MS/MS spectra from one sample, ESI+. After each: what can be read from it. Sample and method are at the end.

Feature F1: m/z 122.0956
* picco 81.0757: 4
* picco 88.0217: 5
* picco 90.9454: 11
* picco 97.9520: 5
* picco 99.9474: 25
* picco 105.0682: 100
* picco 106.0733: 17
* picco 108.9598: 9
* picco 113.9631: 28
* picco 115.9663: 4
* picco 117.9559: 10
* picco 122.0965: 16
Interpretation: The ion is C8H12N+. Likely class: Benzene and substituted derivatives. RT 10.3 min.
Peak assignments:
- 122.0965 C8H12N+ precursor
- 105.0682 C8H9+ loss of NH3

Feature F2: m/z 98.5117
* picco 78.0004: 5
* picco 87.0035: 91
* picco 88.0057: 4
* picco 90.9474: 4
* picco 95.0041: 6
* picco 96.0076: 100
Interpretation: No annotation. RT 10.7 min.

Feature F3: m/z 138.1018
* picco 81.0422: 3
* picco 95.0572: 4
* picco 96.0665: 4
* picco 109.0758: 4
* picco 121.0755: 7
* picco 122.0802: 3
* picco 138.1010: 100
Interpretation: Ion C7H12N3+, likely [M+H]+ of C7H11N3; structure open. RT 9.4 min.
Peak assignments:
- 138.1010 C7H12N3+ precursor
- 121.0755 C7H9N2+ loss of NH3
- 109.0758 C6H9N2+ loss of CH3N
Possible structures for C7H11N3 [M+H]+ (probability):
- 5-[(2R,3S)-2-methylazetidin-3-yl]-1H-imidazole, CC1NCC1c1cnc[nH]1 (0.46)
- [2-(1H-imidazol-5-yl)cyclopropyl]methanamine, NCC1CC1c1cnc[nH]1 (0.04)
- 3,5,6,7,8,8a-hexahydropyrido[4,3-d]pyrimidine, C1=NC2CCNCC2=CN1 (0.03)
- not listed (0.47)

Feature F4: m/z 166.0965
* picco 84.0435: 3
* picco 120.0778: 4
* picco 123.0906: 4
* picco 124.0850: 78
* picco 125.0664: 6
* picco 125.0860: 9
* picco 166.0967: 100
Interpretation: Ion C8H12N3O+, likely [M+H]+ of C8H11N3O; structure open. Likely class: Organonitrogen compounds. RT 9.6 min.
Peak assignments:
- 166.0967 C8H12N3O+ precursor
- 124.0850 C6H10N3+ loss of C2H2O
- 123.0906 C7H11N2+ loss of HNCO
- 84.0435 C4H6NO+ loss of C4H6N2
Possible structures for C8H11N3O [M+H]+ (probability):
- N-(2,5-dimethylpyrimidin-4-yl)acetamide, CC(=O)Nc1nc(C)ncc1C (in silico) (0.08)
- N-(2,6-dimethylpyrimidin-4-yl)acetamide, CC(=O)Nc1cc(C)nc(C)n1 (in silico) (0.06)
- N-(4,6-dimethylpyrimidin-2-yl)acetamide, CC(=O)Nc1nc(C)cc(C)n1 (0.06)
- not listed (0.80)

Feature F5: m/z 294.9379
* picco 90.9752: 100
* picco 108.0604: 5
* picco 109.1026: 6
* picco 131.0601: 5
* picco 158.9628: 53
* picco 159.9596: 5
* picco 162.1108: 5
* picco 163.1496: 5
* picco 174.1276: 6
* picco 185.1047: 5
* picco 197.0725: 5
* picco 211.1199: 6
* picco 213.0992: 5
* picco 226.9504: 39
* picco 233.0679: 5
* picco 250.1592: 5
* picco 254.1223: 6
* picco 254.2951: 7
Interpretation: Unassigned. RT 10.0 min.

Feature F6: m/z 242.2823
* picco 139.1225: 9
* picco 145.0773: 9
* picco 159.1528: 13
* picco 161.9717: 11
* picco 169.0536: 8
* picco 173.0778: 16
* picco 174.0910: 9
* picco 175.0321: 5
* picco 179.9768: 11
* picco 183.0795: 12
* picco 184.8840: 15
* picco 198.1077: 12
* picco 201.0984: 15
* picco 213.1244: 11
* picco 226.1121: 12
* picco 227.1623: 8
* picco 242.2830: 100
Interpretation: Unassigned. RT 9.7 min.

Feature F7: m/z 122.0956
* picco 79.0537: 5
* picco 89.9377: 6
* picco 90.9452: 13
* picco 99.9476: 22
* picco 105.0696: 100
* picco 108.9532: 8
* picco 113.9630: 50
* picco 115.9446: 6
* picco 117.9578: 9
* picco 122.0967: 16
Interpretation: The ion is C8H12N+. Likely class: Benzene and substituted derivatives. RT 10.3 min.
Peak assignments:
- 122.0967 C8H12N+ precursor
- 105.0696 C8H9+ loss of NH3
- 79.0537 C6H7+ loss of C2H5N

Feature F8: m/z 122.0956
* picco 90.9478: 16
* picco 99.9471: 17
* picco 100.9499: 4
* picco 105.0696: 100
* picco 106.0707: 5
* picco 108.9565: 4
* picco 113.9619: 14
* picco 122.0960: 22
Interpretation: The ion is C8H12N+. Likely class: Benzene and substituted derivatives. RT 12.7 min.
Peak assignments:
- 122.0960 C8H12N+ precursor
- 105.0696 C8H9+ loss of NH3

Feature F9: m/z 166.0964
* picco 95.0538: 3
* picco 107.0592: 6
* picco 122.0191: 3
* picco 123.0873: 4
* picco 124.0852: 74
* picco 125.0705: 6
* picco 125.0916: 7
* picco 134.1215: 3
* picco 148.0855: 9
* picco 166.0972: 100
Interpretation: Ion C8H12N3O+, likely [M+H]+ of C8H11N3O; structure open. Likely class: Organonitrogen compounds. RT 9.0 min.
Peak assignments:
- 166.0972 C8H12N3O+ precursor
- 148.0855 C8H10N3+ loss of H2O
- 125.0705 C6H9N2O+ loss of C2H3N
- 124.0852 C6H10N3+ loss of C2H2O
- 107.0592 C6H7N2+ loss of C2H5NO
Possible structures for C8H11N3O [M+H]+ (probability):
- N-(4,6-dimethylpyrimidin-2-yl)acetamide, CC(=O)Nc1nc(C)cc(C)n1 (0.05)
- N-(2,5-dimethylpyrimidin-4-yl)acetamide, CC(=O)Nc1nc(C)ncc1C (in silico) (0.05)
- not listed (0.90)

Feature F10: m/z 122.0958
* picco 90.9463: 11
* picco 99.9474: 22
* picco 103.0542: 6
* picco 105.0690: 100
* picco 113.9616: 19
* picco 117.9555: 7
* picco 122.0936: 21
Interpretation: The ion is C8H12N+. Likely class: Benzene and substituted derivatives. RT 12.7 min.
Peak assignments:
- 105.0690 C8H9+ loss of NH3

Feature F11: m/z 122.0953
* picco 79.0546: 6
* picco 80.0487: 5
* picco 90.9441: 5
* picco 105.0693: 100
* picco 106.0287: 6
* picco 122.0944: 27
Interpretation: The ion is C8H12N+. RT 12.4 min.
Peak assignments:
- 105.0693 C8H9+ loss of NH3
- 80.0487 C5H6N+ loss of C3H6
- 79.0546 C6H7+ loss of C2H5N

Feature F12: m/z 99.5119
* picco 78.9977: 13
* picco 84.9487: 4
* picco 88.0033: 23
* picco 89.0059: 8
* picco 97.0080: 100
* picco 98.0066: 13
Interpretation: Unassigned. RT 12.1 min.

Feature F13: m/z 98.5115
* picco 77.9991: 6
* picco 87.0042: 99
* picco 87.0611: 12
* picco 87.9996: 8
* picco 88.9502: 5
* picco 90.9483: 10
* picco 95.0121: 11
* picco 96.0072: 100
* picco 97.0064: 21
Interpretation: Unassigned. RT 10.8 min.

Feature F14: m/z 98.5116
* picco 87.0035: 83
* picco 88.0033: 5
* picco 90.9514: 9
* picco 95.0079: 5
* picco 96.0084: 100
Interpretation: No confident match or formula. RT 11.5 min.

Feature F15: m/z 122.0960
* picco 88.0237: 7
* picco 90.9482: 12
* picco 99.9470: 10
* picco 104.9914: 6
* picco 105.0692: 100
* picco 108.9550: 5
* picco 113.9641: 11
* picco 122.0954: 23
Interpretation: The ion is C8H12N+. Likely class: Benzene and substituted derivatives. RT 12.7 min.
Peak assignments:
- 122.0954 C8H12N+ precursor
- 105.0692 C8H9+ loss of NH3

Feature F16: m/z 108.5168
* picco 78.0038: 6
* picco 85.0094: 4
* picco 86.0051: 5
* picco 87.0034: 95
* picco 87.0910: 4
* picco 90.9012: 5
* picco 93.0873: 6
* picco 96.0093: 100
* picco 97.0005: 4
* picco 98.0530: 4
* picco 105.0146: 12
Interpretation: No confident match or formula. RT 11.5 min.

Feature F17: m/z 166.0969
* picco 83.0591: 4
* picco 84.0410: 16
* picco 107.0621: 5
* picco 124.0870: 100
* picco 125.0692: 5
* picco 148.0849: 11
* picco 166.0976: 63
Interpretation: Ion C8H12N3O+, likely [M+H]+ of C8H11N3O; structure open. Likely class: Organonitrogen compounds. RT 7.9 min.
Peak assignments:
- 166.0976 C8H12N3O+ precursor
- 148.0849 C8H10N3+ loss of H2O
- 125.0692 C6H9N2O+ loss of C2H3N
- 124.0870 C6H10N3+ loss of C2H2O
- 83.0591 C4H7N2+ loss of C4H5NO
Possible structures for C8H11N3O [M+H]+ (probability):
- N-(4,6-dimethylpyrimidin-2-yl)acetamide, CC(=O)Nc1nc(C)cc(C)n1 (0.05)
- N-(2,5-dimethylpyrimidin-4-yl)acetamide, CC(=O)Nc1nc(C)ncc1C (in silico) (0.05)
- not listed (0.90)

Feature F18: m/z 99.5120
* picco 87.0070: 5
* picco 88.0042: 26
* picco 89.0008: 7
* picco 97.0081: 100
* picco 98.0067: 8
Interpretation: No annotation. RT 12.1 min.

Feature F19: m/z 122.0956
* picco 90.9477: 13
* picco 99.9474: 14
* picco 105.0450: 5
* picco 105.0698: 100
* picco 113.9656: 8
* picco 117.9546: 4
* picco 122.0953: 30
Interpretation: The ion is C8H12N+. Likely class: Benzene and substituted derivatives. RT 10.4 min.
Peak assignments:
- 122.0953 C8H12N+ precursor
- 105.0698 C8H9+ loss of NH3

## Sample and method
Species named by the depositors: Escherichia coli
Instrument: maXis 4G
Medium: tryptic soy broth
Material: culture supernatant
Extract: solid-phase extraction, methanol eluate
Data set: AMG Bloom Attack
Tags: bacteria, cultures, bloom
MassIVE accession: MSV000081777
